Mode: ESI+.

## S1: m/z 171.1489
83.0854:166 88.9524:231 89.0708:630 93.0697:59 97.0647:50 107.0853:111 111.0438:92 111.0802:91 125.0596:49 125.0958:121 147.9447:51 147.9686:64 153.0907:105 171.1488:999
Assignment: C9H19N2O+; most likely C9H18N2O as [M+H]+. No structure assigned. RT 14.1 min.
Peak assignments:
171.1488: C9H19N2O+ precursor
125.0958: C8H13O+ (CH6N2 lost)
111.0802: C7H11O+ (C2H8N2 lost)
107.0853: C8H11+ (CH8N2O lost)
97.0647: C6H9O+ (C3H10N2 lost)
93.0697: C7H9+ (C2H10N2O lost)
89.0708: C3H9N2O+ (C6H10 lost)
83.0854: C6H11+ (C3H8N2O lost)

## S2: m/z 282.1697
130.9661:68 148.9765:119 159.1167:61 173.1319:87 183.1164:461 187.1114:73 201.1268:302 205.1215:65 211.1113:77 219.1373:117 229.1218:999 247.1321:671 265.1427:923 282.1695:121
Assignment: C15H24NO4+; most likely C15H20O4 as [M+NH4]+. No structure assigned. Likely class: Prenol lipids. RT 13.3 min.
Peak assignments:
282.1695: C15H24NO4+ precursor
265.1427: C15H21O4+ (NH3 lost)
247.1321: C15H19O3+ (H2O + NH3 lost)
229.1218: C15H17O2+ (2 H2O + NH3 lost)
219.1373: C14H19O2+ (CH5NO2 lost)
211.1113: C15H15O+ (H9NO3 lost)
205.1215: C13H17O2+ (C2H7NO2 lost)
201.1268: C14H17O+ (CH7NO3 lost)
187.1114: C13H15O+ (C2H9NO3 lost)
183.1164: C14H15+ (CH9NO4 lost)
173.1319: C13H17+

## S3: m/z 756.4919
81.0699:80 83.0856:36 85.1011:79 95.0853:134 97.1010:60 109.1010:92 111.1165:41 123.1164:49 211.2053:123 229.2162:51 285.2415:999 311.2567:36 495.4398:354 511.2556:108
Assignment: Fragments are those of a sulfoquinovosyldiacylglycerol. Mass fits SQDG 14:0_14:0, C37H70O12S, as [M+NH4]+. RT 13.0 min.
Peak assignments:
511.2556: C23H43O10S+
495.4398: C31H59O4+
285.2415: C17H33O3+
229.2162: C14H29O2+
211.2053: C14H27O+
123.1164: C9H15+
111.1165: C8H15+
109.1010: C8H13+
97.1010: C7H13+
95.0853: C7H11+
85.1011: C6H13+
81.0699: C6H9+

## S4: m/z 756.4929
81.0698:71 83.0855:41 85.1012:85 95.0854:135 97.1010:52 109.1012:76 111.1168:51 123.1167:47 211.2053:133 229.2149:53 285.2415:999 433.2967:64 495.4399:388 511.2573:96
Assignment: sulfoquinovosyldiacylglycerol; SQDG 14:0_14:0; C37H70O12S; [M+NH4]+. RT 12.8 min.
Peak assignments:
511.2573: C23H43O10S+
495.4399: C31H59O4+
433.2967: C23H45O5S+
285.2415: C17H33O3+
229.2149: C14H29O2+
211.2053: C14H27O+
123.1167: C9H15+
111.1168: C8H15+
109.1012: C8H13+
97.1010: C7H13+
95.0854: C7H11+
85.1012: C6H13+
83.0855: C6H11+
81.0698: C6H9+

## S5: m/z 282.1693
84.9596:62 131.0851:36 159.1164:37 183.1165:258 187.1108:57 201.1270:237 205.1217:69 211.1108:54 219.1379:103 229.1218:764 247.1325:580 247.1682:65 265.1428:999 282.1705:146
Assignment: C15H24NO4+; most likely C15H20O4 as [M+NH4]+. No structure assigned. Likely class: Prenol lipids. RT 13.8 min.
Peak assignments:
282.1705: C15H24NO4+ precursor
265.1428: C15H21O4+ (NH3 lost)
247.1325: C15H19O3+ (H2O + NH3 lost)
229.1218: C15H17O2+ (2 H2O + NH3 lost)
219.1379: C14H19O2+ (CH5NO2 lost)
211.1108: C15H15O+ (H9NO3 lost)
205.1217: C13H17O2+ (C2H7NO2 lost)
201.1270: C14H17O+ (CH7NO3 lost)
187.1108: C13H15O+ (C2H9NO3 lost)
183.1165: C14H15+ (CH9NO4 lost)

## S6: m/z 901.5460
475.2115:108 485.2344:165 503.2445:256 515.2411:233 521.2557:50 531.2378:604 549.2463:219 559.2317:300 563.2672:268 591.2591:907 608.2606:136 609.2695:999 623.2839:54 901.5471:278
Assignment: Unassigned. RT 12.2 min.

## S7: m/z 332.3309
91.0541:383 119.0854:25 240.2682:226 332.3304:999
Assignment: [M]+ of C23H42N: Benzyl-dimethyl-tetradecylammonium, CCCCCCCCCCCCCC[N+](C)(C)Cc1ccccc1, or an isomer much like it. Likely class: Benzene and substituted derivatives. RT 12.5 min.
Structure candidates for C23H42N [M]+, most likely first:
Benzyl-dimethyl-tetradecylammonium, CCCCCCCCCCCCCC[N+](C)(C)Cc1ccccc1 (0.99)
other (0.01)
Peak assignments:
332.3304: C23H42N+ precursor
240.2682: C16H34N+ (C7H8 lost)
119.0854: C9H11+
91.0541: C7H7+

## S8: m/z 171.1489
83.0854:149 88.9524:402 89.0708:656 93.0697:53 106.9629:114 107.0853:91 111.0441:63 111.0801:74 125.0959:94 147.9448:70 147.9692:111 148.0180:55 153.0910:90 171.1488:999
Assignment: C9H19N2O+; most likely C9H18N2O as [M+H]+. No structure assigned. RT 13.6 min.
Peak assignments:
171.1488: C9H19N2O+ precursor
125.0959: C8H13O+ (CH6N2 lost)
111.0801: C7H11O+ (C2H8N2 lost)
107.0853: C8H11+ (CH8N2O lost)
93.0697: C7H9+ (C2H10N2O lost)
89.0708: C3H9N2O+ (C6H10 lost)
83.0854: C6H11+ (C3H8N2O lost)

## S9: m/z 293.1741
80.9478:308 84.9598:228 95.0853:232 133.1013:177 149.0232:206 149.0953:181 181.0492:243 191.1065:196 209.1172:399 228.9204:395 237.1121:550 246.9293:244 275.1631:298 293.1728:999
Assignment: Ion formula C17H25O4+; adduct and structure open. RT 13.3 min.
Peak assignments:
293.1728: C17H25O4+ precursor
275.1631: C17H23O3+ (H2O lost)
237.1121: C13H17O4+ (C4H8 lost)
209.1172: C12H17O3+ (C5H8O lost)
191.1065: C12H15O2+
181.0492: C9H9O4+
149.0953: C10H13O+
149.0232: C8H5O3+
95.0853: C7H11+

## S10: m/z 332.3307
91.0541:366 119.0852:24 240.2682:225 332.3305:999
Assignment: [M]+ of C23H42N: Benzyl-dimethyl-tetradecylammonium, CCCCCCCCCCCCCC[N+](C)(C)Cc1ccccc1, or an isomer much like it. Likely class: Benzene and substituted derivatives. RT 12.8 min.
Structure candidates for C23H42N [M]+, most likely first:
Benzyl-dimethyl-tetradecylammonium, CCCCCCCCCCCCCC[N+](C)(C)Cc1ccccc1 (0.99)
other (0.01)
Peak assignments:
332.3305: C23H42N+ precursor
240.2682: C16H34N+ (C7H8 lost)
119.0852: C9H11+
91.0541: C7H7+

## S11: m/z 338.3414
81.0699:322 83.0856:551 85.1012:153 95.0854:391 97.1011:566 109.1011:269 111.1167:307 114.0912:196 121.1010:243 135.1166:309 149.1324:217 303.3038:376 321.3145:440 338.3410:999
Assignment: Ion formula C22H44NO+; adduct and structure open. Likely class: Fatty Acyls. May be an in-source fragment. RT 12.4 min.
Peak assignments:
338.3410: C22H44NO+ precursor
321.3145: C22H41O+ (NH3 lost)
303.3038: C22H39+ (H2O + NH3 lost)
149.1324: C11H17+
135.1166: C10H15+
114.0912: C6H12NO+
111.1167: C8H15+
109.1011: C8H13+
97.1011: C7H13+
95.0854: C7H11+
85.1012: C6H13+
83.0856: C6H11+
81.0699: C6H9+

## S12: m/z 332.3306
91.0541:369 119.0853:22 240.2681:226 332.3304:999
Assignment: [M]+ of C23H42N: Benzyl-dimethyl-tetradecylammonium, CCCCCCCCCCCCCC[N+](C)(C)Cc1ccccc1, or an isomer much like it. Likely class: Benzene and substituted derivatives. RT 12.9 min.
Structure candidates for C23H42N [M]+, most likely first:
Benzyl-dimethyl-tetradecylammonium, CCCCCCCCCCCCCC[N+](C)(C)Cc1ccccc1 (0.99)
other (0.01)
Peak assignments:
332.3304: C23H42N+ precursor
240.2681: C16H34N+ (C7H8 lost)
119.0853: C9H11+
91.0541: C7H7+

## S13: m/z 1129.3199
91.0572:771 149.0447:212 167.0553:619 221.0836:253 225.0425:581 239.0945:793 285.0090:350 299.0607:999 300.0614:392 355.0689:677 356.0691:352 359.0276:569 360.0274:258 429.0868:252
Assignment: Unknown. RT 12.8 min.

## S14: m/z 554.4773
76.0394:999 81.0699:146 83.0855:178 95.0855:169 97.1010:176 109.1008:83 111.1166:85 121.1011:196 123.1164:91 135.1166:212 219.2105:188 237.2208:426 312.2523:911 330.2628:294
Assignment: Ion formula C33H64NO5+; adduct and structure open. Likely class: Carboxylic acids and derivatives. RT 12.6 min.
Peak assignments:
330.2628: C18H36NO4+
312.2523: C18H34NO3+
237.2208: C16H29O+
219.2105: C16H27+
135.1166: C10H15+
123.1164: C9H15+
111.1166: C8H15+
109.1008: C8H13+
97.1010: C7H13+
95.0855: C7H11+
83.0855: C6H11+
81.0699: C6H9+
76.0394: C2H6NO2+

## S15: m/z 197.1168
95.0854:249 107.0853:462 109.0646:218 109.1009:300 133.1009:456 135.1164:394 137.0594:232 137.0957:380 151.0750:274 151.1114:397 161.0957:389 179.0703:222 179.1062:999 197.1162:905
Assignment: C11H17O3+; most likely C11H16O3 as [M+H]+. No structure assigned. RT 14.0 min.
Peak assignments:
197.1162: C11H17O3+ precursor
179.1062: C11H15O2+ (H2O lost)
161.0957: C11H13O+ (2 H2O lost)
151.1114: C10H15O+ (CH2O2 lost)
151.0750: C9H11O2+ (C2H6O lost)
137.0957: C9H13O+ (C2H4O2 lost)
137.0594: C8H9O2+ (C3H8O lost)
135.1164: C10H15+ (CH2O3 lost)
109.1009: C8H13+ (C3H4O3 lost)
109.0646: C7H9O+ (C4H8O2 lost)
107.0853: C8H11+ (C3H6O3 lost)
95.0854: C7H11+

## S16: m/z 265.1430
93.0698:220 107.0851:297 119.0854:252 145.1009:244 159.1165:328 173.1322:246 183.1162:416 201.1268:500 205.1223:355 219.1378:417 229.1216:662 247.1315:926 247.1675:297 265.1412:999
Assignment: C15H21O4+; most likely C15H20O4 as [M+H]+. No structure assigned. Likely class: Prenol lipids. RT 13.4 min.
Peak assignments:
265.1412: C15H21O4+ precursor
247.1315: C15H19O3+ (H2O lost)
229.1216: C15H17O2+ (2 H2O lost)
219.1378: C14H19O2+ (CH2O2 lost)
205.1223: C13H17O2+ (C2H4O2 lost)
201.1268: C14H17O+ (CH2O2 + H2O lost)
183.1162: C14H15+ (CH6O4 lost)
173.1322: C13H17+ (C2H4O4 lost)
119.0854: C9H11+
107.0851: C8H11+
93.0698: C7H9+

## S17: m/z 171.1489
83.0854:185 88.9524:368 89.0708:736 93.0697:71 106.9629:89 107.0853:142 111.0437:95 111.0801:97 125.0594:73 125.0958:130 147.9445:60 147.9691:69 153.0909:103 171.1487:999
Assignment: C9H19N2O+; most likely C9H18N2O as [M+H]+. No structure assigned. RT 13.9 min.
Peak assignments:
171.1487: C9H19N2O+ precursor
125.0958: C8H13O+ (CH6N2 lost)
111.0801: C7H11O+ (C2H8N2 lost)
107.0853: C8H11+ (CH8N2O lost)
93.0697: C7H9+ (C2H10N2O lost)
89.0708: C3H9N2O+ (C6H10 lost)
83.0854: C6H11+ (C3H8N2O lost)

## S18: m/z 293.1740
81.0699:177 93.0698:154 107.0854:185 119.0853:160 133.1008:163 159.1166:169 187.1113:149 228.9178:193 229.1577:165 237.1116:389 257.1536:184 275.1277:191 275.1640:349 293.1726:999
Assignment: Ion formula C17H25O4+; adduct and structure open. RT 13.4 min.
Peak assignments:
293.1726: C17H25O4+ precursor
275.1640: C17H23O3+ (H2O lost)
257.1536: C17H21O2+ (2 H2O lost)
237.1116: C13H17O4+ (C4H8 lost)
229.1577: C16H21O+ (CH2O2 + H2O lost)
187.1113: C13H15O+
119.0853: C9H11+
107.0854: C8H11+
93.0698: C7H9+
81.0699: C6H9+

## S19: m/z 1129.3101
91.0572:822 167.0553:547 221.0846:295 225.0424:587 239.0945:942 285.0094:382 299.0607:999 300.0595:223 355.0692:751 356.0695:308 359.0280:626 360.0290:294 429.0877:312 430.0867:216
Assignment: Not annotated. RT 12.0 min.

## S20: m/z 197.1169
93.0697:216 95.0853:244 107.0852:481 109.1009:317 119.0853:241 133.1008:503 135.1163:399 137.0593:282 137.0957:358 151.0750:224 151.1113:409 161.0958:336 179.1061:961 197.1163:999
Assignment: C11H17O3+; most likely C11H16O3 as [M+H]+. No structure assigned. RT 13.9 min.
Peak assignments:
197.1163: C11H17O3+ precursor
179.1061: C11H15O2+ (H2O lost)
161.0958: C11H13O+ (2 H2O lost)
151.1113: C10H15O+ (CH2O2 lost)
151.0750: C9H11O2+ (C2H6O lost)
137.0957: C9H13O+ (C2H4O2 lost)
137.0593: C8H9O2+ (C3H8O lost)
135.1163: C10H15+ (CH2O3 lost)
119.0853: C9H11+ (C2H6O3 lost)
109.1009: C8H13+ (C3H4O3 lost)
107.0852: C8H11+ (C3H6O3 lost)
95.0853: C7H11+
93.0697: C7H9+

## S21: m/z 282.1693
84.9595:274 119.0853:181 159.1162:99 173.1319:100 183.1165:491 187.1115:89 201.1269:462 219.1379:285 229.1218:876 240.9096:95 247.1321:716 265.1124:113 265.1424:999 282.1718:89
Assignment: C15H24NO4+; most likely C15H20O4 as [M+NH4]+. No structure assigned. Likely class: Prenol lipids. RT 14.0 min.
Peak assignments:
282.1718: C15H24NO4+ precursor
265.1424: C15H21O4+ (NH3 lost)
247.1321: C15H19O3+ (H2O + NH3 lost)
229.1218: C15H17O2+ (2 H2O + NH3 lost)
219.1379: C14H19O2+ (CH5NO2 lost)
201.1269: C14H17O+ (CH7NO3 lost)
187.1115: C13H15O+ (C2H9NO3 lost)
183.1165: C14H15+ (CH9NO4 lost)
173.1319: C13H17+
119.0853: C9H11+

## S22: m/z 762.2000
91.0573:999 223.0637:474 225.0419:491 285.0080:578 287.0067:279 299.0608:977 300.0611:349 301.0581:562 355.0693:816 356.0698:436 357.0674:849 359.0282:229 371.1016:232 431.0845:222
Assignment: Unassigned. RT 12.6 min.

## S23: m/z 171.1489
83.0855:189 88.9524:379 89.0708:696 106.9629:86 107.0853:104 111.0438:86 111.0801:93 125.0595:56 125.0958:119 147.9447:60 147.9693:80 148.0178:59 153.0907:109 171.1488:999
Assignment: C9H19N2O+; most likely C9H18N2O as [M+H]+. No structure assigned. RT 13.8 min.
Peak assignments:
171.1488: C9H19N2O+ precursor
125.0958: C8H13O+ (CH6N2 lost)
111.0801: C7H11O+ (C2H8N2 lost)
107.0853: C8H11+ (CH8N2O lost)
89.0708: C3H9N2O+ (C6H10 lost)
83.0855: C6H11+ (C3H8N2O lost)

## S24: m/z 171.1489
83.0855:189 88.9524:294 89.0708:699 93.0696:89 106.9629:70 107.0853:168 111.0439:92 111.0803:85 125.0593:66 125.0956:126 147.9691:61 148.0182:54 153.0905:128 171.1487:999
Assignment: C9H19N2O+; most likely C9H18N2O as [M+H]+. No structure assigned. RT 14.0 min.
Peak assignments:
171.1487: C9H19N2O+ precursor
125.0956: C8H13O+ (CH6N2 lost)
111.0803: C7H11O+ (C2H8N2 lost)
107.0853: C8H11+ (CH8N2O lost)
93.0696: C7H9+ (C2H10N2O lost)
89.0708: C3H9N2O+ (C6H10 lost)
83.0855: C6H11+ (C3H8N2O lost)

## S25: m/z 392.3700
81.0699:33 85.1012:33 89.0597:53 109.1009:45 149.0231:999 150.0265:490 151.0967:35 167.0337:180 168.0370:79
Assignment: Not annotated. RT 11.9 min.

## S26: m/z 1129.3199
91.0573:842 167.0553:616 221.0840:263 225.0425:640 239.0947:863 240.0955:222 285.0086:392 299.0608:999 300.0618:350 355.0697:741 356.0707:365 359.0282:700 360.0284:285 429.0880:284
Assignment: Unknown. RT 12.3 min.

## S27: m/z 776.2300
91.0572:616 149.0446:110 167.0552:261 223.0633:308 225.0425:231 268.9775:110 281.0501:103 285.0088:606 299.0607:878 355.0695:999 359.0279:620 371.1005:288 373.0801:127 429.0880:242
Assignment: Unknown. RT 12.6 min.

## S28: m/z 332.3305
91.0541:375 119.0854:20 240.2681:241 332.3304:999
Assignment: [M]+ of C23H42N: Benzyl-dimethyl-tetradecylammonium, CCCCCCCCCCCCCC[N+](C)(C)Cc1ccccc1, or an isomer much like it. Likely class: Benzene and substituted derivatives. RT 12.7 min.
Structure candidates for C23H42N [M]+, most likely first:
Benzyl-dimethyl-tetradecylammonium, CCCCCCCCCCCCCC[N+](C)(C)Cc1ccccc1 (0.99)
other (0.01)
Peak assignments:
332.3304: C23H42N+ precursor
240.2681: C16H34N+ (C7H8 lost)
119.0854: C9H11+
91.0541: C7H7+

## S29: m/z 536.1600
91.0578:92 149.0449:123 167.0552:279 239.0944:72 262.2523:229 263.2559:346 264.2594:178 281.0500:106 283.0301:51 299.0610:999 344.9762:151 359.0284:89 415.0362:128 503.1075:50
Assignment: No confident match or formula. RT 12.2 min.

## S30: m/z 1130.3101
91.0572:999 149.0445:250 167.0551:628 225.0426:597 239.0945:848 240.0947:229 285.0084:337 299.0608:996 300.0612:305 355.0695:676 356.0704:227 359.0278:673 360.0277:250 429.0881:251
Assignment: Not annotated. RT 12.4 min.

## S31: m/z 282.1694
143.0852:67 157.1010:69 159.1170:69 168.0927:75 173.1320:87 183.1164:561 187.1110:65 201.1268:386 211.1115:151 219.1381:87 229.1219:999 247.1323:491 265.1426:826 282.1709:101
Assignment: C15H24NO4+; most likely C15H20O4 as [M+NH4]+. No structure assigned. Likely class: Prenol lipids. RT 13.4 min.
Peak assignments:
282.1709: C15H24NO4+ precursor
265.1426: C15H21O4+ (NH3 lost)
247.1323: C15H19O3+ (H2O + NH3 lost)
229.1219: C15H17O2+ (2 H2O + NH3 lost)
219.1381: C14H19O2+ (CH5NO2 lost)
211.1115: C15H15O+ (H9NO3 lost)
201.1268: C14H17O+ (CH7NO3 lost)
187.1110: C13H15O+ (C2H9NO3 lost)
183.1164: C14H15+ (CH9NO4 lost)
173.1320: C13H17+
157.1010: C12H13+
143.0852: C11H11+

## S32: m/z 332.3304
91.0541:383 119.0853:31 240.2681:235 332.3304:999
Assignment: [M]+ of C23H42N: Benzyl-dimethyl-tetradecylammonium, CCCCCCCCCCCCCC[N+](C)(C)Cc1ccccc1, or an isomer much like it. Likely class: Benzene and substituted derivatives. RT 13.0 min.
Structure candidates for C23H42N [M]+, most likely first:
Benzyl-dimethyl-tetradecylammonium, CCCCCCCCCCCCCC[N+](C)(C)Cc1ccccc1 (0.99)
other (0.01)
Peak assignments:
332.3304: C23H42N+ precursor
240.2681: C16H34N+ (C7H8 lost)
119.0853: C9H11+
91.0541: C7H7+

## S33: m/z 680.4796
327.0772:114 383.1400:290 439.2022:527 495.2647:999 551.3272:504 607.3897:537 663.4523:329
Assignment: [M+NH4]+ of C42H63O4P: Tris(2,4-di-tert-butylphenyl)phosphate, CC(C)(C)c1ccc(OP(=O)(Oc2ccc(C(C)(C)C)cc2C(C)(C)C)Oc2ccc(C(C)(C)C)cc2C(C)(C)C)c(C(C)(C)C)c1, or an isomer much like it. Likely class: Organic phosphoric acids and derivatives. RT 13.0 min.
Structure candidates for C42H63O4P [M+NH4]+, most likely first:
Tris(2,4-di-tert-butylphenyl)phosphate, CC(C)(C)c1ccc(OP(=O)(Oc2ccc(C(C)(C)C)cc2C(C)(C)C)Oc2ccc(C(C)(C)C)cc2C(C)(C)C)c(C(C)(C)C)c1 (0.42)
other (0.58)
Peak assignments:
663.4523: C42H64O4P+ (NH3 lost)
607.3897: C38H56O4P+ (C4H11N lost)
551.3272: C34H48O4P+
495.2647: C30H40O4P+
439.2022: C26H32O4P+
383.1400: C22H24O4P+
327.0772: C18H16O4P+
